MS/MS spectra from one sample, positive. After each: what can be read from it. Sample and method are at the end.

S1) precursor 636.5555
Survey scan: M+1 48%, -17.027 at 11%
107.0859/8 C8H11+
109.1042/14
120.0369/12
121.1030/7
261.2259/14
263.2312/8
335.2575/78 C21H35O3+
335.2810/11 C18H39O5+
336.2590/14
341.3029/100
342.3068/32
601.5231/46
602.5233/34
602.5511/7
Annotation: Head-group and chain ions give diacylglycerol: DG 18:0_18:3, C39H70O5, [M+NH4]+. Observed at 5.3 min. CE 20.

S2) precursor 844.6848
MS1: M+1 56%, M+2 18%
245.2316/7
262.2532/25 C18H32N+
263.2456/8
280.2641/24 C18H34NO+
298.2736/12 C18H36NO2+
646.6243/12
647.6137/11 C46H79O+ (C2H15NO9 lost)
664.6232/100 C42H82NO4+ (C6H12O6 lost)
665.5898/6 C45H77O3+ (C3H17NO7 lost)
665.6299/31
666.6240/9
682.6307/91
683.6378/54
684.6317/9 C45H82NO3+ (C3H12O7 lost)
Annotation: Ion C48H94NO10+, likely [M+H]+ of C48H93NO10; structure open. Class: Sphingolipids. Observed at 5.3 min. CE 20.

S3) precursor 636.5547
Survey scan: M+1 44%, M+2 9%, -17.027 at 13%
123.1131/12
149.1336/7
189.1958/7
261.2215/20 C18H29O+
262.2235/8
335.2579/71 C21H35O3+
336.2587/27
337.2736/8 C21H37O3+
341.3046/100 C21H41O3+
342.3028/25
342.3238/9
601.5143/21
601.5401/11 C39H71NO3+•
602.5215/17
Annotation: Head-group and chain ions give diacylglycerol: DG 18:0_18:3, C39H70O5, [M+NH4]+. Observed at 5.3 min. CE 20.

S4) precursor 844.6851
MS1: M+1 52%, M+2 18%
245.2235/6
262.2446/9
262.2555/17
263.2387/6
280.2645/25 C18H34NO+
298.2764/16
646.6098/20
647.6172/8
664.6223/94 C42H82NO4+ (C6H12O6 lost)
665.6284/39
666.6304/10
682.6356/100 C42H84NO5+ (C6H10O5 lost)
683.6357/58 C46H83O3+ (C2H11NO7 lost)
684.6360/10
Annotation: Ion C48H94NO10+, likely [M+H]+ of C48H93NO10; structure open. Class: Sphingolipids. Observed at 5.3 min. CE 20.

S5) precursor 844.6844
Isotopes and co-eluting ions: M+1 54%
262.2537/22 C18H32N+
280.2650/20 C18H34NO+
281.2663/4
298.2739/11 C18H36NO2+
471.4097/4
646.6155/16 C42H80NO3+ (C6H14O7 lost)
647.6222/9
664.6232/89 C42H82NO4+ (C6H12O6 lost)
665.6011/14
665.6235/40 C46H81O2+ (C2H13NO8 lost)
666.6263/5
682.6285/100 C46H82O3+•
683.6356/44 C46H83O3+ (C2H11NO7 lost)
684.6375/7
Annotation: Ion C48H94NO10+, likely [M+H]+ of C48H93NO10; structure open. Class: Sphingolipids. Observed at 5.3 min. CE 20.

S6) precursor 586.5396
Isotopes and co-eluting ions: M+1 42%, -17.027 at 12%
109.1046/3
110.1031/2
239.2424/5
257.2460/3
313.2732/100 C19H37O3+
314.2625/6
314.2831/16 C22H36N+
551.5030/44 C35H67O4+ (H2O + NH3 lost)
552.5032/16
Annotation: Head-group and chain ions give diacylglycerol: DG 16:0_16:0, C35H68O5, [M+NH4]+. Observed at 5.3 min. CE 20.

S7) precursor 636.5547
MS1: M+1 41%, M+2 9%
109.1036/18
131.0878/8
243.2118/20 C18H27+
261.2243/29
262.2249/9
335.2577/87 C21H35O3+
336.2642/44 C21H36O3+•
341.2856/54 C24H37O+
341.3076/100 C24H39N+•
342.3117/20
601.5115/35
601.5353/20
602.5122/13
619.5292/7 C39H71O5+ (NH3 lost)
Annotation: The ion is C39H74NO5+. Class: Glycerolipids. Observed at 5.3 min. CE 20.

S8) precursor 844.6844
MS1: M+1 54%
262.2532/20 C18H32N+
263.2535/7
280.2638/21 C18H34NO+
298.2722/12
384.3820/6 C24H50NO2+
646.6125/18 C42H80NO3+ (C6H14O7 lost)
647.6088/8
664.6227/86 C42H82NO4+ (C6H12O6 lost)
665.6255/42
666.6252/9
682.6369/100 C42H84NO5+ (C6H10O5 lost)
683.6363/56 C46H83O3+ (C2H11NO7 lost)
684.6281/9 C45H82NO3+ (C3H12O7 lost)
684.6584/4
Annotation: Ion C48H94NO10+, likely [M+H]+ of C48H93NO10; structure open. Class: Sphingolipids. Observed at 5.3 min. CE 20.

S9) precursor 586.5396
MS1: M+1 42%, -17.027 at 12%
109.1014/5 C8H13+
137.1347/2
239.2438/13
257.2474/3
313.2751/100 C19H37O3+
314.2773/20
551.5020/34 C35H67O4+ (H2O + NH3 lost)
552.5087/17
553.5110/10
Annotation: diacylglycerol; DG 16:0_16:0; C35H68O5; [M+NH4]+. The spectrum gives chain length, not branching or attachment site. Observed at 5.3 min. CE 20.

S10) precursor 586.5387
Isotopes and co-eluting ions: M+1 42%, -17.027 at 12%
109.1024/4
239.2366/4
257.2423/2
313.2734/100 C19H37O3+
314.2776/20
551.5026/40 C35H67O4+ (H2O + NH3 lost)
552.5083/13
553.5189/4
Annotation: Level 3: DG 16:0_16:0 | C35H68O5 | [M+NH4]+. Observed at 5.3 min. CE 20.

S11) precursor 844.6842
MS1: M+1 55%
137.1053/8
262.2524/22 C18H32N+
263.2393/8
280.2652/27
281.2767/7
384.3887/7
646.6067/10 C46H78O+•
647.6235/9
664.6203/100 C42H82NO4+ (C6H12O6 lost)
665.5804/10
665.6303/57
666.6193/7 C45H80NO2+ (C3H14O8 lost)
682.6307/100
683.6375/60 C46H83O3+ (C2H11NO7 lost)
Annotation: Ion C48H94NO10+, likely [M+H]+ of C48H93NO10; structure open. Class: Sphingolipids. Observed at 5.3 min. CE 20.

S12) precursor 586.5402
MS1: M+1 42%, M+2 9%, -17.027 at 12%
109.1010/6 C8H13+
123.1178/5 C9H15+
239.2341/5
313.2738/100 C19H37O3+
314.2764/18
315.2794/2
551.5038/42 C35H67O4+ (H2O + NH3 lost)
552.5113/13
Annotation: DG 16:0_16:0, C35H68O5, [M+NH4]+; diacylglycerol by its class-specific fragments. Branching and the place of the chain on the backbone are not determined. Observed at 5.3 min. CE 20.

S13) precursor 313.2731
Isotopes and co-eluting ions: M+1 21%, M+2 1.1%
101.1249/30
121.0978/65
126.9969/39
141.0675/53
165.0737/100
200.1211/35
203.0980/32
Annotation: No confident match or formula. Observed at 5.3 min. CE 20.

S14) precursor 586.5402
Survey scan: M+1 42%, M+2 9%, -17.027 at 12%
109.0931/8
123.1186/3
137.1349/3
179.1718/2
239.2384/5
313.2222/2
313.2737/100 C19H37O3+
314.2619/3
314.2769/14
315.2826/4
551.5020/49 C35H67O4+ (H2O + NH3 lost)
552.5107/32
553.4958/3
553.5211/3
Annotation: Lipid: DG 16:0_16:0 (C35H68O5, [M+NH4]+). Observed at 5.3 min. CE 20.

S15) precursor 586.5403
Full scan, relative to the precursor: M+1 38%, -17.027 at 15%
109.0995/4
123.1174/6 C9H15+
239.2301/2
239.2421/3
257.2464/6 C16H33O2+
313.2716/85
314.2776/13
314.2908/3
551.5003/100
552.5035/38
553.5094/7
554.5175/2
Annotation: [M+NH4]+ of DG 16:0_16:0, C35H68O5 (rule-based lipid annotation). Observed at 5.4 min. CE 20.

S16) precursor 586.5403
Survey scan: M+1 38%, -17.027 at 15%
109.1029/10
123.1191/4
239.2373/5 C16H31O+
240.2317/4
240.9179/2
313.2725/58 C19H37O3+
314.2784/13
551.5027/100 C35H67O4+ (H2O + NH3 lost)
552.4995/44 C34H66NO4+ (CH6O lost)
553.1783/2
553.5193/4
Annotation: The ion is C35H72NO5+. Class: Glycerolipids. Observed at 5.4 min. CE 20.

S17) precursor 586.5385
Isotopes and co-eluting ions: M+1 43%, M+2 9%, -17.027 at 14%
109.1009/4 C8H13+
123.1204/2
239.2304/4
239.2427/3
240.2382/4
257.2478/3
313.2731/52 C19H37O3+
314.2688/5 C18H36NO3+
314.2879/6
551.5002/100
552.5045/42
553.5075/9
Annotation: Fragments are those of a diacylglycerol. Mass fits DG 16:0_16:0, C35H68O5, as [M+NH4]+. Branching and the place of the chain on the backbone are not determined. Observed at 5.4 min. CE 20.

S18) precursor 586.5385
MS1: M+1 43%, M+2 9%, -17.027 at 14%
109.1034/9
123.1159/3
239.2344/8
313.2740/48 C19H37O3+
314.2623/3
314.2803/7
551.5027/100 C35H67O4+ (H2O + NH3 lost)
552.5068/34
553.5089/7
Annotation: Level 3: DG 16:0_16:0 | C35H68O5 | [M+NH4]+. The spectrum gives chain length, not branching or attachment site. Observed at 5.4 min. CE 20.

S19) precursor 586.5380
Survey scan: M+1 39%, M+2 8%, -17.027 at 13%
109.0986/5
123.1205/3
239.2357/7
313.2746/45 C19H37O3+
314.2755/8
551.5002/100
552.5032/32
553.5017/7
Annotation: diacylglycerol; DG 16:0_16:0; C35H68O5; [M+NH4]+. Observed at 5.4 min. CE 20.

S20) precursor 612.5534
109.1012/10 C8H13+
109.1070/6
177.1641/4 C13H21+
312.1679/6
313.2538/20 C22H33O+
313.2755/100 C19H37O3+
314.2742/14
315.2792/8
339.2711/30
339.2890/77 C21H39O3+
340.2913/14
577.5193/65 C37H69O4+ (H2O + NH3 lost)
578.5289/23
579.5246/5
Annotation: Fragments are those of a diacylglycerol. Mass fits DG 16:0_18:1, C37H70O5, as [M+NH4]+. Observed at 5.4 min. CE 20.

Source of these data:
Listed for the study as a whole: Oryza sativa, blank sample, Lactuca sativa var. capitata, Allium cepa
Acquired on: Waters Xevo G2 Q-Tof
Sample metadata: tissue: fruit; organism: Prunus mume
Data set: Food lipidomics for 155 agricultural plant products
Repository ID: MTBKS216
